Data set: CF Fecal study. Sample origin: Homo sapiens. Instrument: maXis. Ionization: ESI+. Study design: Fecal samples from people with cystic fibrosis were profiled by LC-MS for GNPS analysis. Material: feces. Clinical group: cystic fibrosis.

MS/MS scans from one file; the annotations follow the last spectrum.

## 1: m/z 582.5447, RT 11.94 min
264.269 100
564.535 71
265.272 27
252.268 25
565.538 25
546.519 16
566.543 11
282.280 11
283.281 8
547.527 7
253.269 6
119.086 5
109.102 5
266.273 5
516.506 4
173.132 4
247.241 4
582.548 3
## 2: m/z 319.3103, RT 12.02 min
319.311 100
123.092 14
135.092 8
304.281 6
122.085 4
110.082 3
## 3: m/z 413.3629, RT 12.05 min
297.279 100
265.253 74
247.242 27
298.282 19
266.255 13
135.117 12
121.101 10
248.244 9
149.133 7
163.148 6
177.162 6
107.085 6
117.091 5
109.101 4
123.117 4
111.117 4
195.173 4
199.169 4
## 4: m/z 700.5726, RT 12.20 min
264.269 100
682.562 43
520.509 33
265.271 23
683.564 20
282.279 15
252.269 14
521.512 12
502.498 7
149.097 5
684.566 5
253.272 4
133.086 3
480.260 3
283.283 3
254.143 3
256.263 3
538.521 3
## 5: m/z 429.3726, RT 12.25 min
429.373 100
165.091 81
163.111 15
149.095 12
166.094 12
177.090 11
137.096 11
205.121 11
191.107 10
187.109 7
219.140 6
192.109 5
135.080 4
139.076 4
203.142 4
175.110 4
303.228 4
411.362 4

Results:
1 (582.5447): The ion is C36H72NO4+. This ion alone may not settle the call.
Peak formulas, by exact mass: 119.086 C9H11+ | 252.268 C17H34N+ | 264.269 C18H34N+ | 564.535 C36H70NO3+ (H2O lost) | 582.548 precursor
2 (319.3103): The ion is C21H39N2+.
Peak formulas, by exact mass: 122.085 C7H10N2+• | 123.092 C7H11N2+ | 135.092 C8H11N2+ | 319.311 precursor
Possible structures for C21H39N2 [M]+ (probability): N,N-dimethyl-1-tetradecylpyridin-1-ium-4-amine, CCCCCCCCCCCCCC[n+]1ccc(N(C)C)cc1 (0.17) | something else (0.83)
3 (413.3629): C25H49O4+; most likely C25H48O4 as [M+H]+. No structure assigned. Likely class: Fatty Acyls.
Peak formulas, by exact mass: 107.085 C8H11+ | 109.101 C8H13+ | 111.117 C8H15+ | 117.091 C6H13O2+ | 121.101 C9H13+ | 123.117 C9H15+ | 135.117 C10H15+ | 149.133 C11H17+ | 163.148 C12H19+ | 265.253 C18H33O+ | 297.279 C19H37O2+
Possible structures for C25H48O4 [M+H]+ (probability): CCCCCCC(CCCCCCCCCCC(=O)OC)OC(=O)CCCCC (in silico) (0.05) | CCCCCCCCCC(CCCCCCCC(=O)OC)OC(=O)CCCCC (in silico) (0.05) | CCCCCCCCCCC(CCCCCCC(=O)OC)OC(=O)CCCCC (in silico) (0.03) | something else (0.87)
4 (700.5726): [M+H]+ of HexCer 18:1;O2/16:0, C40H77NO8 (rule-based lipid annotation). Double-bond positions are not determined.
Peak formulas, by exact mass: 149.097 C10H13O+ | 252.269 C17H34N+ | 264.269 C18H34N+ | 282.279 C18H36NO+ | 502.498 C34H64NO+ | 520.509 C34H66NO2+ | 682.562 C40H76NO7+ (H2O lost)
5 (429.3726): The ion is C29H49O2+.
Peak formulas, by exact mass: 135.080 C9H11O+ | 137.096 C9H13O+ | 139.076 C8H11O2+ | 149.095 C10H13O+ | 163.111 C11H15O+ | 165.091 C10H13O2+ | 177.090 C11H13O2+ | 191.107 C12H15O2+ | 411.362 C29H47O+ (H2O lost) | 429.373 precursor
Possible structures for C29H48O2 [M+H]+ (probability): Cc1c(C)c2c(c(C)c1O)CCC(C)(C=CCC(C)CCCC(C)CCCC(C)C)O2 (0.26) | something else (0.74)
